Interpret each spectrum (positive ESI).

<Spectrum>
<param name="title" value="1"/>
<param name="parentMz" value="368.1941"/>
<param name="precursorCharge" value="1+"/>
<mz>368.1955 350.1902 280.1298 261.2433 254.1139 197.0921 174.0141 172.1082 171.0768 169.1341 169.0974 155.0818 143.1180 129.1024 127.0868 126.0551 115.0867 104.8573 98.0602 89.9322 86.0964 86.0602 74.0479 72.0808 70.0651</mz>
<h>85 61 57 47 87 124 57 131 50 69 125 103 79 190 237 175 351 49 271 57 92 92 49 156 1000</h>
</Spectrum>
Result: Likely formula C16H25N5O5 ([M+H]+, ion C16H26N5O5+). Class: Polypeptides. Eluted at 1.7 min. Energy setting: 35.
Structure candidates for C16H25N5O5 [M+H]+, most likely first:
- CC(NC(=O)C1CCCN1C=O)C(=O)NCC(=O)N1CCCC1C(N)=O (in silico) 0.20
- none of these 0.80
Peak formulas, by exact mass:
- 70.0651 C4H8N+
- 72.0808 C4H10N+
- 86.0602 C4H8NO+
- 86.0964 C5H12N+
- 98.0602 C5H8NO+
- 115.0867 C5H11N2O+
- 126.0551 C6H8NO2+
- 127.0868 C6H11N2O+
- 129.1024 C6H13N2O+
- 143.1180 C7H15N2O+
- 155.0818 C7H11N2O2+
- 169.0974 C8H13N2O2+
- 169.1341 C9H17N2O+
- 171.0768 C7H11N2O3+
- 172.1082 C7H14N3O2+
- 174.0141 C4H4N3O5+
- 197.0921 C9H13N2O3+
- 254.1139 C11H16N3O4+
- 280.1298 C13H18N3O4+ loss of C3H8N2O
- 368.1955 C16H26N5O5+ precursor

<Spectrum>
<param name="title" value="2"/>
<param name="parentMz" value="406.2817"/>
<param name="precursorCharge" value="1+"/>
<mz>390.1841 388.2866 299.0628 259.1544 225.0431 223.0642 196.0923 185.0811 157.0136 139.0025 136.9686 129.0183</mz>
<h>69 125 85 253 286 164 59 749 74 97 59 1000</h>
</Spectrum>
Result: Likely formula C20H36O7 ([M+NH4]+, ion C20H40NO7+). Class: Carboxylic acids and derivatives. Eluted at 2.1 min. Energy setting: 35.
Structure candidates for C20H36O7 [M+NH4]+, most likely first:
- CCCCCCOC(=O)C(O)(CC(=O)OCCCC)CC(=O)OCCCC 0.28
- CCCCCCOC(=O)CC(O)(CC(=O)OCCCC)C(=O)OCCCC (in silico) 0.15
- tributyl 2-ethoxypropane-1,2,3-tricarboxylate, CCCCOC(=O)CC(CC(=O)OCCCC)(OCC)C(=O)OCCCC 0.04
- none of these 0.53
Peak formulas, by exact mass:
- 129.0183 C5H5O4+
- 157.0136 C6H5O5+
- 185.0811 C9H13O4+
- 259.1544 C13H23O5+

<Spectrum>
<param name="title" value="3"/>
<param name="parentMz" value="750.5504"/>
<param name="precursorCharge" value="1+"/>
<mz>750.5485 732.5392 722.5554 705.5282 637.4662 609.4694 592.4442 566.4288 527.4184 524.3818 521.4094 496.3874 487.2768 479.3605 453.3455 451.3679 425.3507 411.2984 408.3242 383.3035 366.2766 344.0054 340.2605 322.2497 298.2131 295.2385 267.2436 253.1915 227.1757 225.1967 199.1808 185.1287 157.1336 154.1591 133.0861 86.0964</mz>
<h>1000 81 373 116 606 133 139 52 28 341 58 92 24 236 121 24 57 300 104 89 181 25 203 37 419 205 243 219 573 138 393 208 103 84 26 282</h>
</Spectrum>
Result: Likely formula C39H71N7O7 ([M+H]+, ion C39H72N7O7+). Eluted at 2.1 min. Energy setting: 35.
Structure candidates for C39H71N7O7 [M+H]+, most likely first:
- CC(C)CC1NC(=O)C(C)NC(=O)C(CC(C)C)NC(=O)C(CC(C)C)NC(=O)C(CC(C)C)NC(=O)C(CC(C)C)NC(=O)C(CC(C)C)NC1=O (in silico) 0.13
- none of these 0.87
Peak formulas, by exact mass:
- 86.0964 C5H12N+
- 154.1591 C10H20N+
- 157.1336 C8H17N2O+
- 185.1287 C9H17N2O2+
- 199.1808 C11H23N2O+
- 225.1967 C13H25N2O+
- 227.1757 C12H23N2O2+
- 253.1915 C14H25N2O2+
- 267.2436 C16H31N2O+
- 295.2385 C17H31N2O2+
- 298.2131 C15H28N3O3+
- 322.2497 C18H32N3O2+
- 340.2605 C18H34N3O3+
- 479.3605 C26H47N4O4+
- 524.3818 C27H50N5O5+
- 566.4288 C30H56N5O5+
- 592.4442 C32H58N5O5+
- 609.4694 C32H61N6O5+
- 705.5282 C38H69N6O6+ loss of CH3NO
- 722.5554 C38H72N7O6+ loss of CO
- 732.5392 C39H70N7O6+ loss of H2O
- 750.5485 C39H72N7O7+ precursor

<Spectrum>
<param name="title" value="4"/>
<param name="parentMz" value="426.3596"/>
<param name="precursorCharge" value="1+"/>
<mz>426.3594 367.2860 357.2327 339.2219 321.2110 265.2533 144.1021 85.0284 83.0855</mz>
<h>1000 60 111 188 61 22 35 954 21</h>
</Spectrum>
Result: Fragments are those of a acylcarnitine. Mass fits CAR 18:1, C25H47NO4, as [M+H]+. Eluted at 2.4 min. Energy setting: 35.
Peak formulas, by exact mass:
- 85.0284 C4H5O2+
- 367.2860 C22H39O4+ loss of C3H9N
- 426.3594 C25H48NO4+ precursor

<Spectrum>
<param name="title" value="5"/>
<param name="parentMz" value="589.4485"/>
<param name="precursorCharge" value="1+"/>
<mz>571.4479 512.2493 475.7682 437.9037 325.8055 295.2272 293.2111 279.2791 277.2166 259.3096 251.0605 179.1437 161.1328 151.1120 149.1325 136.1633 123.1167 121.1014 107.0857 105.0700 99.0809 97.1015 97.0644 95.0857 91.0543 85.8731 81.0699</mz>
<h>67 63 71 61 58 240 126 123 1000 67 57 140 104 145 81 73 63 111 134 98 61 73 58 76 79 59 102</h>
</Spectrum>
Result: Composition C36H61O6+; not identified further. Eluted at 2.4 min. Energy setting: 35.
Peak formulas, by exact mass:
- 81.0699 C6H9+
- 91.0543 C7H7+
- 95.0857 C7H11+
- 97.0644 C6H9O+
- 97.1015 C7H13+
- 99.0809 C6H11O+
- 105.0700 C8H9+
- 107.0857 C8H11+
- 121.1014 C9H13+
- 123.1167 C9H15+
- 149.1325 C11H17+
- 151.1120 C10H15O+
- 161.1328 C12H17+
- 179.1437 C12H19O+
- 277.2166 C18H29O2+
- 293.2111 C18H29O3+
- 295.2272 C18H31O3+

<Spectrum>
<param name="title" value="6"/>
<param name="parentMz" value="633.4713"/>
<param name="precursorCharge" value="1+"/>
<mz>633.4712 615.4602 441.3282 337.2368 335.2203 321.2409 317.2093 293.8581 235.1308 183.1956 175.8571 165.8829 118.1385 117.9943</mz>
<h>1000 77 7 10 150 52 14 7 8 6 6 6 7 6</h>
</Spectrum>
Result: Likely formula C36H66O7 ([M+Na]+, ion C36H66NaO7+). Eluted at 2.5 min. Energy setting: 35.
Peak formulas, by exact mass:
- 235.1308 C12H20NaO3+
- 317.2093 C18H30NaO3+
- 321.2409 C18H34NaO3+
- 337.2368 C20H33O4+
- 615.4602 C36H64NaO6+ loss of H2O
- 633.4712 C36H66NaO7+ precursor

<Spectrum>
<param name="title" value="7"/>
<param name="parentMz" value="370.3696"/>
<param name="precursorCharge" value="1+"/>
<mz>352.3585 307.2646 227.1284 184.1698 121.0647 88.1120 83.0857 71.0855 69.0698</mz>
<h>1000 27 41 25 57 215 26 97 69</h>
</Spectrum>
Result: Putatively 3-hydroxyoctadecanoyl amylamine (C23H47NO2, [M+H]+): C(CCCCCCCCC)CCCCCC(O)CC(=O)NCCCCC Chain, branch and double-bond positions are not determined. Eluted at 2.6 min. Energy setting: 35.
Peak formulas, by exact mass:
- 69.0698 C5H9+
- 71.0855 C5H11+
- 83.0857 C6H11+
- 88.1120 C5H14N+
- 184.1698 C11H22NO+
- 352.3585 C23H46NO+ loss of H2O

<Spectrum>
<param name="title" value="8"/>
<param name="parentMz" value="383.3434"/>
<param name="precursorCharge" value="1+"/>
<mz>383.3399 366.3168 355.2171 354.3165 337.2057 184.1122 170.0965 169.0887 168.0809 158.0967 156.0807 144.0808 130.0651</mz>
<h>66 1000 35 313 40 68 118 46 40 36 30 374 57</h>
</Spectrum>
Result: Likely formula C26H42N2 ([M+H]+, ion C26H43N2+). Eluted at 2.6 min. Energy setting: 35.
Structure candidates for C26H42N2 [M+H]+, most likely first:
- 1-pentadecyl-2,3,4,9-tetrahydro-1H-pyrido[3,4-b]indole, CCCCCCCCCCCCCCCC1NCCc2c1[nH]c1ccccc21 0.50
- none of these 0.50
Peak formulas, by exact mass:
- 130.0651 C9H8N+
- 144.0808 C10H10N+
- 168.0809 C12H10N+
- 170.0965 C12H12N+
- 184.1122 C13H14N+
- 354.3165 C25H40N+ loss of CH3N
- 366.3168 C26H40N+ loss of NH3
- 383.3399 C26H43N2+ precursor

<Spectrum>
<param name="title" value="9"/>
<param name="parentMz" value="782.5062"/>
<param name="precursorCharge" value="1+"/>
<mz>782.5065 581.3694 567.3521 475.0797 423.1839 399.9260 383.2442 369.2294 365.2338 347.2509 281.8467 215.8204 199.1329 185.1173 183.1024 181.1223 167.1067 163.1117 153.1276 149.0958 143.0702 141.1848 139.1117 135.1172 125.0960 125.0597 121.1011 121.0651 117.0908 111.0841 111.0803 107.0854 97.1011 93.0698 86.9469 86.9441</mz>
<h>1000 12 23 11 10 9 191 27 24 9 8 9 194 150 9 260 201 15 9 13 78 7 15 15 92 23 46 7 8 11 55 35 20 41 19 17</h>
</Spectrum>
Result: [M+NH4]+ of Dinactin (C42H68O12); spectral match. CCC1CC2CCC(O2)C(C)C(=O)OC(C)CC2CCC(O2)C(C)C(=O)OC(CC)CC2CCC(O2)C(C)C(=O)OC(C)CC2CCC(O2)C(C)C(=O)O1. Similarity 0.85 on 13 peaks. Eluted at 2.6 min. Energy setting: 35.
Peak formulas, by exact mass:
- 93.0698 C7H9+
- 111.0803 C7H11O+
- 121.1011 C9H13+
- 125.0960 C8H13O+
- 143.0702 C7H11O3+
- 163.1117 C11H15O+
- 167.1067 C10H15O2+
- 181.1223 C11H17O2+
- 185.1173 C10H17O3+
- 199.1329 C11H19O3+
- 365.2338 C21H33O5+
- 369.2294 C23H31NO3+•
- 383.2442 C21H35O6+
- 782.5065 C42H72NO12+ precursor

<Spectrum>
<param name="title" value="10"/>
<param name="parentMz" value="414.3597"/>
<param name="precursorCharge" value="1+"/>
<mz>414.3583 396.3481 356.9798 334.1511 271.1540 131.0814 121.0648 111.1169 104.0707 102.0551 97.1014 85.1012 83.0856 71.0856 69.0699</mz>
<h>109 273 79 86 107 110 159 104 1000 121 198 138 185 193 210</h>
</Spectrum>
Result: Composition C24H48NO4+; not identified further. Eluted at 2.7 min. Energy setting: 35.
Peak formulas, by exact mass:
- 69.0699 C5H9+
- 71.0856 C5H11+
- 83.0856 C6H11+
- 85.1012 C6H13+
- 97.1014 C7H13+
- 102.0551 C4H8NO2+
- 104.0707 C4H10NO2+
- 111.1169 C8H15+
- 121.0648 C8H9O+
- 396.3481 C24H46NO3+ loss of H2O
- 414.3583 C24H48NO4+ precursor

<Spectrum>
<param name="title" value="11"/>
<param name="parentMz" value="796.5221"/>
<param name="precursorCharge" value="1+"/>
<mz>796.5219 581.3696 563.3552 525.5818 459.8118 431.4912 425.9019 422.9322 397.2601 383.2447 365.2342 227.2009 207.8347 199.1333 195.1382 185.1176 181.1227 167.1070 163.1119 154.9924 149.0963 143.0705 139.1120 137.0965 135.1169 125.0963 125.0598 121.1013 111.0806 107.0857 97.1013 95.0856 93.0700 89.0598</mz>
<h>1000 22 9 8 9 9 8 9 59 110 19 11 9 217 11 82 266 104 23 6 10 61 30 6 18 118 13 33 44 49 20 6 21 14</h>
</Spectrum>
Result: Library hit: Trinactin; C43H70O12; [M+NH4]+; CCC1CC2CCC(O2)C(C)C(=O)OC(CC)CC2CCC(O2)C(C)C(=O)OC(CC)CC2CCC(O2)C(C)C(=O)OC(C)CC2CCC(O2)C(C)C(=O)O1. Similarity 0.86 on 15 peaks. Eluted at 2.8 min. Energy setting: 35.
Peak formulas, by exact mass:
- 93.0700 C7H9+
- 107.0857 C8H11+
- 111.0806 C7H11O+
- 121.1013 C9H13+
- 125.0963 C8H13O+
- 135.1169 C10H15+
- 143.0705 C7H11O3+
- 163.1119 C11H15O+
- 167.1070 C10H15O2+
- 181.1227 C11H17O2+
- 185.1176 C10H17O3+
- 199.1333 C11H19O3+
- 383.2447 C21H35O6+
- 397.2601 C22H37O6+
- 796.5219 C43H74NO12+ precursor

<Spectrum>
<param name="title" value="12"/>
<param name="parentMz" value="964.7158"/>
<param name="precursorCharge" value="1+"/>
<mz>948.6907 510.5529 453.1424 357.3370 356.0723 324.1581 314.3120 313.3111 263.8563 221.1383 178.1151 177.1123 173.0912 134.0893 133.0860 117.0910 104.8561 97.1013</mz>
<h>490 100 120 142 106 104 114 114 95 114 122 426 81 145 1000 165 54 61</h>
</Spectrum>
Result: Likely formula C48H98O17 ([M+NH4]+, ion C48H102NO17+). Eluted at 2.8 min. Energy setting: 35.
Structure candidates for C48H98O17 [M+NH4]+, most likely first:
- CCCCCCCCCCCCCCCCOCCOCCOCCOCCOCCOCCOCCOCCOCCOCCOCCOCCOCCOCCOCCOCCO 0.49
- none of these 0.51
Peak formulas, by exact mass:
- 97.1013 C7H13+
- 117.0910 C6H13O2+
- 221.1383 C10H21O5+
- 313.3111 C20H41O2+
- 324.1581 C17H24O6+•
- 357.3370 C22H45O3+

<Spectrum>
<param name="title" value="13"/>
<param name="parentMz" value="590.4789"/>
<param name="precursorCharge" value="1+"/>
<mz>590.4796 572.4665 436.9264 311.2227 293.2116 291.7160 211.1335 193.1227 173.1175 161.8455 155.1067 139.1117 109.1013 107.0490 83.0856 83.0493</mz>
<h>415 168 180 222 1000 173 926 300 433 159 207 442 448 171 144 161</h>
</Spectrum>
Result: Level 4: C36H63NO5 | [M+H]+. Eluted at 3.0 min. Energy setting: 35.
Peak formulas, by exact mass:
- 83.0493 C5H7O+
- 83.0856 C6H11+
- 107.0490 C7H7O+
- 109.1013 C8H13+
- 139.1117 C9H15O+
- 155.1067 C9H15O2+
- 173.1175 C9H17O3+
- 193.1227 C12H17O2+
- 211.1335 C12H19O3+
- 293.2116 C18H29O3+
- 311.2227 C18H31O4+
- 572.4665 C36H62NO4+ loss of H2O
- 590.4796 C36H64NO5+ precursor

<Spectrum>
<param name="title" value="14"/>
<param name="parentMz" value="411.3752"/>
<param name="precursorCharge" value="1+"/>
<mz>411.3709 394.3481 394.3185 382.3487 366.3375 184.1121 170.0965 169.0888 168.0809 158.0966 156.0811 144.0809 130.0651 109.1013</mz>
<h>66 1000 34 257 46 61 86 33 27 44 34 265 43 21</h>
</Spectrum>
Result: Likely formula C28H46N2 ([M+H]+, ion C28H47N2+). Eluted at 3.0 min. Energy setting: 35.
Structure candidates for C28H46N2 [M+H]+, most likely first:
- 1-heptadecyl-2,3,4,9-tetrahydro-1H-pyrido[3,4-b]indole, CCCCCCCCCCCCCCCCCC1NCCc2c1[nH]c1ccccc21 0.45
- CCCCCCCCCCCCCCCCC1(C)NCCc2c1[nH]c1ccccc21 (in silico) 0.03
- none of these 0.52
Peak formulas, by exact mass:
- 130.0651 C9H8N+
- 144.0809 C10H10N+
- 158.0966 C11H12N+
- 170.0965 C12H12N+
- 184.1121 C13H14N+
- 382.3487 C27H44N+ loss of CH3N
- 394.3481 C28H44N+ loss of NH3
- 411.3709 C28H47N2+ precursor

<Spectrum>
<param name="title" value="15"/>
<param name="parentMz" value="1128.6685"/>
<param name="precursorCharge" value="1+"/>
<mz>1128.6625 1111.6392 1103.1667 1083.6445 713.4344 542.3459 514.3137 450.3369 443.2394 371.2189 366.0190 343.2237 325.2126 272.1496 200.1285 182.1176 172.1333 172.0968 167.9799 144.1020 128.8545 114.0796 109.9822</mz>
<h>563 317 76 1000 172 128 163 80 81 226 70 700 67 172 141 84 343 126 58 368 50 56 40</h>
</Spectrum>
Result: C54H90N6O18, [M+NH4]+: valinomycin or an isomer (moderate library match). CC1OC(=O)C(C(C)C)N=C(O)C(C(C)C)OC(=O)C(C(C)C)N=C(O)C(C)OC(=O)C(C(C)C)N=C(O)C(C(C)C)OC(=O)C(C(C)C)N=C(O)C(C)OC(=O)C(C(C)C)N=C(O)C(C(C)C)OC(=O)C(C(C)C)N=C1O. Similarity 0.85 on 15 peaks. Eluted at 3.1 min. Energy setting: 35.
Peak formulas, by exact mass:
- 144.1020 C7H14NO2+
- 172.0968 C8H14NO3+
- 172.1333 C9H18NO2+
- 182.1176 C10H16NO2+
- 200.1285 C10H18NO3+
- 1083.6445 C53H91N6O17+ loss of CH3NO
- 1111.6392 C54H91N6O18+ loss of NH3
- 1128.6625 C54H94N7O18+ precursor

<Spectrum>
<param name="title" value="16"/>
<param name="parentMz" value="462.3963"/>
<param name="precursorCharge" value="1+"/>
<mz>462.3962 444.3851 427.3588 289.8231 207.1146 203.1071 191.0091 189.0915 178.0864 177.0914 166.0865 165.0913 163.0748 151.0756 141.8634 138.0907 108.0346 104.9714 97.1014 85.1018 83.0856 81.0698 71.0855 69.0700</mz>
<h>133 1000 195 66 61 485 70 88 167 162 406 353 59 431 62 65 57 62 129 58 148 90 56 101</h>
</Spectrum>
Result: Ion formula probably C29H52NO3+. Eluted at 3.1 min. Energy setting: 35.
Peak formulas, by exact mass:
- 69.0700 C5H9+
- 71.0855 C5H11+
- 81.0698 C6H9+
- 83.0856 C6H11+
- 85.1018 C6H13+
- 97.1014 C7H13+
- 138.0907 C8H12NO+
- 151.0756 C9H11O2+
- 163.0748 C10H11O2+
- 165.0913 C10H13O2+
- 166.0865 C9H12NO2+
- 177.0914 C11H13O2+
- 178.0864 C10H12NO2+
- 189.0915 C12H13O2+
- 203.1071 C13H15O2+
- 427.3588 C29H47O2+ loss of H2O + NH3
- 444.3851 C29H50NO2+ loss of H2O
- 462.3962 C29H52NO3+ precursor

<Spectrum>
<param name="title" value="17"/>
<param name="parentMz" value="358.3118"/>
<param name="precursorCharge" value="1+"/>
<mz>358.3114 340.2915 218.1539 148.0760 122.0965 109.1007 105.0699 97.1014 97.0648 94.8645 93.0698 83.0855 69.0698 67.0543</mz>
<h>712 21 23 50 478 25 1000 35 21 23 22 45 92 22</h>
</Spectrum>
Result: Likely formula C24H39NO ([M+H]+, ion C24H40NO+). Eluted at 3.2 min. Energy setting: 35.
Peak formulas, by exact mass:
- 69.0698 C5H9+
- 83.0855 C6H11+
- 105.0699 C8H9+
- 122.0965 C8H12N+
- 148.0760 C9H10NO+
- 358.3114 C24H40NO+ precursor

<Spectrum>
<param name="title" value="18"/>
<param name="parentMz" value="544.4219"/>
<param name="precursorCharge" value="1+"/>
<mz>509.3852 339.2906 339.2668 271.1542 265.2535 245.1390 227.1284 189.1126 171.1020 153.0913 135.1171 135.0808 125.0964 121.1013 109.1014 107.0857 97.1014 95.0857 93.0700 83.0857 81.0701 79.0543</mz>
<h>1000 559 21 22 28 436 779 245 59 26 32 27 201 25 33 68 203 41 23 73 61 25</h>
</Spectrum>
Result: Composition C30H58NO7+; not identified further. Eluted at 3.2 min. Energy setting: 35.
Peak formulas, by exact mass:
- 81.0701 C6H9+
- 83.0857 C6H11+
- 95.0857 C7H11+
- 97.1014 C7H13+
- 107.0857 C8H11+
- 125.0964 C8H13O+
- 171.1020 C9H15O3+
- 189.1126 C9H17O4+
- 227.1284 C12H19O4+
- 245.1390 C12H21O5+
- 339.2906 C21H39O3+
- 509.3852 C30H53O6+ loss of H2O + NH3

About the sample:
MS platform: Obitrap ID-X Tribrid
Sample: method: reversed-phase C18, positive ESI, lipidomics; run type: pooled QC; material: Bone
Data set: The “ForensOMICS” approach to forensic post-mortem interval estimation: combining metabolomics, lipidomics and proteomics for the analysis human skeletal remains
